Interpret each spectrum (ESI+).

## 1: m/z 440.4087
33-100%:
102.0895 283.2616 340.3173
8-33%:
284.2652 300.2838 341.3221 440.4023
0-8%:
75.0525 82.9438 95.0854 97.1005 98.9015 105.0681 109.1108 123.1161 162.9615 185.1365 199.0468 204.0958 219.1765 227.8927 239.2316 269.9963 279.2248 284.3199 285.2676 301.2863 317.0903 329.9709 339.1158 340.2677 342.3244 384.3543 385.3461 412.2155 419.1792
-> C27H54NO3+; most likely C27H53NO3 as [M+H]+. No structure assigned. Likely class: Fatty Acyls. Retention time: 358 s.
Annotated peaks: 102.0895 C5H12NO+; 105.0681 C8H9+; 283.2616 C18H35O2+ (loss of C9H19NO); 340.3173 C21H42NO2+ (loss of C6H12O)
Chance of each structure for C27H53NO3 [M+H]+: 0.21 CCCCCCCCCCCCCCCC(=O)OCCN1C(C)(C)CC(O)CC1(C)C (in silico); 0.79 other

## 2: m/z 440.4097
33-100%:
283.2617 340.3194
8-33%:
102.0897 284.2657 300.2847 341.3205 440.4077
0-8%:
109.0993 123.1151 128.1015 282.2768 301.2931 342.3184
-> C27H54NO3+; most likely C27H53NO3 as [M+H]+. No structure assigned. Likely class: Fatty Acyls. Retention time: 359 s.
Annotated peaks: 102.0897 C5H12NO+; 123.1151 C9H15+; 283.2617 C18H35O2+ (loss of C9H19NO); 340.3194 C21H42NO2+ (loss of C6H12O); 342.3184 C24H40N+ (loss of C3H14O3); 440.4077 C27H54NO3+ (precursor)
Chance of each structure for C27H53NO3 [M+H]+: 0.21 CCCCCCCCCCCCCCCC(=O)OCCN1C(C)(C)CC(O)CC1(C)C (in silico); 0.79 other

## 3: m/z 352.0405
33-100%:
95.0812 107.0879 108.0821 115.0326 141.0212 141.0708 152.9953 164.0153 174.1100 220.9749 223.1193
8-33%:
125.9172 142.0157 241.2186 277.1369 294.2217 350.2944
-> Meloxicam, Cc1cnc(NC(=O)C2=C(O)c3ccccc3S(=O)(=O)N2C)s1 or a close isomer (C14H13N3O4S2, [M+H]+). Likely class: Benzothiazines. Retention time: 471 s.
Annotated peaks: 108.0821 C7H10N+; 115.0326 C4H7N2S+; 141.0708 C11H9+; 142.0157 C2H8NO4S+; 152.9953 C2H5N2O4S+ (loss of C12H9NS); 164.0153 C8H6NOS+ (loss of C6H8N2O3S)
Chance of each structure for C14H13N3O4S2 [M+H]+: 0.50 Meloxicam, Cc1cnc(NC(=O)C2=C(O)c3ccccc3S(=O)(=O)N2C)s1; 0.50 other

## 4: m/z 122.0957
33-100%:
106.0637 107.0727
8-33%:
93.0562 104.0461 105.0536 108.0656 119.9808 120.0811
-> C8H12N+; most likely C8H11N as [M+H]+. No structure assigned. Retention time: 480 s.
Annotated peaks: 106.0637 C7H8N+ (loss of CH4)
Chance of each structure for C8H11N [M+H]+: 0.13 2,4,6-Trimethylpyridine, Cc1cc(C)nc(C)c1; 0.06 N,N-Dimethylaniline, CN(C)c1ccccc1; 0.81 other

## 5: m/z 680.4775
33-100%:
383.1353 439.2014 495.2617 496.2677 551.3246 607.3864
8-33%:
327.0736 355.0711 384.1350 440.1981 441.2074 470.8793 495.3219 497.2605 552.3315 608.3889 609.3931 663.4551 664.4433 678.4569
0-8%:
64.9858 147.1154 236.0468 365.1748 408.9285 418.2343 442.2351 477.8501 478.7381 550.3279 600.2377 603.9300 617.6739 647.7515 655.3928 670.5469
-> Composition C42H67NO4P+; not identified further. Likely class: Organic phosphoric acids and derivatives. Retention time: 504 s.
Annotated peaks: 147.1154 C11H15+; 327.0736 C18H16O4P+; 383.1353 C22H24O4P+; 384.1350 C21H23NO4P+; 439.2014 C26H32O4P+; 440.1981 C25H31NO4P+; 495.2617 C30H40O4P+ (loss of C12H27N); 551.3246 C34H48O4P+ (loss of C8H19N); 607.3864 C38H56O4P+ (loss of C4H11N); 663.4551 C42H64O4P+ (loss of NH3); 664.4433 C41H63NO4P+ (loss of CH4)

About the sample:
Mass spectrometer: maXis
Study design: A library of known pharmacologically active compounds was pooled by plate row and analysed by LC-MS/MS to build reference spectra for a spectral library. Each run holds a pool of compounds from one library stock plate, with no biological comparison.
Run type: standard
Extract: methanol
Dose: 10 µM
Title: NIH Pharmacologically Active Library
